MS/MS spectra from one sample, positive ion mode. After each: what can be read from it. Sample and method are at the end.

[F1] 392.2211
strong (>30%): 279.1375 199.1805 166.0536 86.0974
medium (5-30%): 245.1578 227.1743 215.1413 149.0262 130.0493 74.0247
Likely formula C17H33N3O5S ([M+H]+, ion C17H34N3O5S+). (p = 0.98). Observed at 2.5 min.
Fragment ions: m/z 74.0247 C2H4NO2+; m/z 86.0974 C5H12N+; m/z 130.0493 C5H8NO3+; m/z 166.0536 C5H12NO3S+; m/z 199.1805 C11H23N2O+ loss of C6H11NO4S; m/z 215.1413 C13H17N3+•; m/z 227.1743 C12H23N2O2+ loss of C5H11NO3S; m/z 245.1578 C13H25O2S+ loss of C4H9N3O3; m/z 279.1375 C11H23N2O4S+ loss of C6H11NO

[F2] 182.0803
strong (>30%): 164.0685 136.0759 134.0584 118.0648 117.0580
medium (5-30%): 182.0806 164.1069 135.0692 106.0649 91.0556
Composition C9H12NO3+; not identified further. (p = 1.00). Observed at 2.7 min.
Fragment ions: m/z 91.0556 C7H7+ loss of C2H5NO3; m/z 106.0649 C7H8N+ loss of C2H4O3; m/z 117.0580 C8H7N+•; m/z 118.0648 C8H8N+ loss of CH2O2 + H2O; m/z 135.0692 C8H9NO+•; m/z 136.0759 C8H10NO+ loss of CH2O2; m/z 182.0806 precursor

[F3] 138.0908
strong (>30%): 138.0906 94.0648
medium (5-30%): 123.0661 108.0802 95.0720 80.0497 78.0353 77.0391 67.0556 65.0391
Composition C8H12NO+; not identified further. (p = 1.00). Observed at 2.7 min.
Fragment ions: m/z 65.0391 C5H5+ loss of C3H7NO; m/z 77.0391 C6H5+ loss of C2H7NO; m/z 80.0497 C5H6N+ loss of C3H6O; m/z 94.0648 C6H8N+ loss of C2H4O; m/z 108.0802 C7H10N+ loss of CH2O; m/z 138.0906 precursor

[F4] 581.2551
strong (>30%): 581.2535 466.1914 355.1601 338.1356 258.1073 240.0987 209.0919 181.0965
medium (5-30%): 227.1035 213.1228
Likely formula C25H36N6O10 ([M+H]+, ion C25H37N6O10+). (p = 0.97). Observed at 2.6 min.
Fragment ions: m/z 209.0919 C10H13N2O3+; m/z 240.0987 C10H14N3O4+; m/z 338.1356 C15H20N3O6+; m/z 466.1914 C20H28N5O8+ loss of C5H9NO2; m/z 581.2535 precursor

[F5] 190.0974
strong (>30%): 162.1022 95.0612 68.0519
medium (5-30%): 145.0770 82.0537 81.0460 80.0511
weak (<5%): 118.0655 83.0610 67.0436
Likely formula C10H11N3O ([M+H]+, ion C10H12N3O+). (p = 0.99). Observed at 2.5 min.
Possible structures for C10H11N3O [M+H]+ (probability): O=Cc1ccn(CCc2cnc[nH]2)c1 (in silico), p=0.06; O=Cc1cccn1CCc1cnc[nH]1 (in silico), p=0.05; none of these, p=0.89
Fragment ions: m/z 81.0460 C4H5N2+ loss of C6H7NO; m/z 83.0610 C4H7N2+ loss of C6H5NO; m/z 95.0612 C5H7N2+ loss of C5H5NO; m/z 118.0655 C8H8N+ loss of C2H4N2O; m/z 145.0770 C9H9N2+ loss of CH3NO; m/z 162.1022 C9H12N3+ loss of CO

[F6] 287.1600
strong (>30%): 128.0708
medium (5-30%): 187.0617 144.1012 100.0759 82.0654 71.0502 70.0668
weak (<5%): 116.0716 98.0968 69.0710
Likely formula C13H22N2O5 ([M+H]+, ion C13H23N2O5+). Likely class: Carboxylic acids and derivatives. (p = 0.95). Observed at 2.5 min.
Fragment ions: m/z 69.0710 C5H9+; m/z 71.0502 C4H7O+; m/z 82.0654 C5H8N+; m/z 98.0968 C6H12N+ loss of C7H11NO5; m/z 100.0759 C5H10NO+ loss of C8H13NO4; m/z 128.0708 C6H10NO2+ loss of C7H13NO3; m/z 144.1012 C7H14NO2+ loss of C6H9NO3; m/z 187.0617 C8H11O5+ loss of C5H12N2

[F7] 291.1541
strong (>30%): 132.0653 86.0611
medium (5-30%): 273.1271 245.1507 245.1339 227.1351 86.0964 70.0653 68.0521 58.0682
Likely formula C12H22N2O6 ([M+H]+, ion C12H23N2O6+). (p = 0.90). Observed at 2.5 min.
Fragment ions: m/z 70.0653 C4H8N+; m/z 86.0611 C4H8NO+; m/z 86.0964 C5H12N+; m/z 132.0653 C5H10NO3+ loss of C7H13NO3; m/z 245.1507 C11H21N2O4+ loss of CH2O2

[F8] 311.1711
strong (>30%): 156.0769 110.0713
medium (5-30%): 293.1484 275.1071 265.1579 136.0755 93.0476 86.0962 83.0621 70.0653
Likely formula C14H22N4O4 ([M+H]+, ion C14H23N4O4+). (p = 0.94). Observed at 2.7 min.
Fragment ions: m/z 70.0653 C4H8N+; m/z 86.0962 C5H12N+; m/z 110.0713 C5H8N3+; m/z 136.0755 C8H10NO+ loss of C6H13N3O3; m/z 156.0769 C6H10N3O2+ loss of C8H13NO2

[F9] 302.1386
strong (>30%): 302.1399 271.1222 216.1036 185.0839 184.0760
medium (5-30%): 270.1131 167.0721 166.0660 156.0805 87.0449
Ion C17H20NO4+; neutral C17H19NO4, RDBE 9; structure open. Observed at 2.5 min.
Fragment ions: m/z 87.0449 C4H7O2+; m/z 156.0805 C11H10N+ loss of C6H10O4; m/z 166.0660 C12H8N+ loss of C5H12O4; m/z 184.0760 C12H10NO+ loss of C5H10O3; m/z 185.0839 C12H11NO+•; m/z 216.1036 C13H14NO2+ loss of C4H6O2; m/z 270.1131 C16H16NO3+ loss of CH4O; m/z 271.1222 C16H17NO3+•; m/z 302.1399 precursor

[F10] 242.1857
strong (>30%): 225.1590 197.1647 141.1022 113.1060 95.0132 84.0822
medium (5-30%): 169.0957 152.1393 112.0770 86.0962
Composition C12H24N3O2+; not identified further. (p = 0.98). Observed at 2.7 min.
Possible structures for C12H23N3O2 [M+H]+ (probability): 3-(4-aminobutyl)-6-(2-methylpropyl)piperazine-2,5-dione, CC(C)CC1NC(=O)C(CCCCN)NC1=O, p=0.22; 3-(4-aminobutyl)-6-[(2S)-butan-2-yl]piperazine-2,5-dione, CCC(C)C1NC(=O)C(CCCCN)NC1=O (in silico), p=0.12; none of these, p=0.66
Fragment ions: m/z 84.0822 C5H10N+ loss of C7H14N2O2; m/z 86.0962 C5H12N+ loss of C7H12N2O2; m/z 95.0132 C5H3O2+ loss of C7H21N3; m/z 112.0770 C6H10NO+ loss of C6H14N2O; m/z 141.1022 C7H13N2O+ loss of C5H11NO; m/z 197.1647 C11H21N2O+ loss of CH3NO; m/z 225.1590 C12H21N2O2+ loss of NH3

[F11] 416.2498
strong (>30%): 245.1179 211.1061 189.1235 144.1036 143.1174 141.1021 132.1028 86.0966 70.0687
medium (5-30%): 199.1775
Likely formula C18H33N5O6 ([M+H]+, ion C18H34N5O6+). (p = 0.94). Observed at 2.5 min.
Fragment ions: m/z 86.0966 C5H12N+; m/z 132.1028 C6H14NO2+; m/z 141.1021 C7H13N2O+; m/z 143.1174 C7H15N2O+; m/z 189.1235 C8H17N2O3+; m/z 245.1179 C15H17O3+ loss of C3H17N5O3

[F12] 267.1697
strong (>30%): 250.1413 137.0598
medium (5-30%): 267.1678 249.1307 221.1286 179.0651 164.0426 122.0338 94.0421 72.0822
Likely formula C14H22N2O3 ([M+H]+, ion C14H23N2O3+). (p = 0.90). Observed at 2.6 min.
Possible structures for C14H22N2O3 [M+H]+ (probability): COc1cc(CCC(=O)NCCCCN)ccc1O, p=0.37; CCCC(N)C(=O)N(C)Cc1ccc(O)c(OC)c1, p=0.03; none of these, p=0.60
Fragment ions: m/z 94.0421 C6H6O+•; m/z 137.0598 C8H9O2+ loss of C6H14N2O; m/z 221.1286 C12H17N2O2+ loss of C2H6O; m/z 267.1678 precursor

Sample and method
Source given for the study: vinegar
Acquired on: Agilent 5977B,  TripleTOF5600
Material: commercial vinegar
Dataset: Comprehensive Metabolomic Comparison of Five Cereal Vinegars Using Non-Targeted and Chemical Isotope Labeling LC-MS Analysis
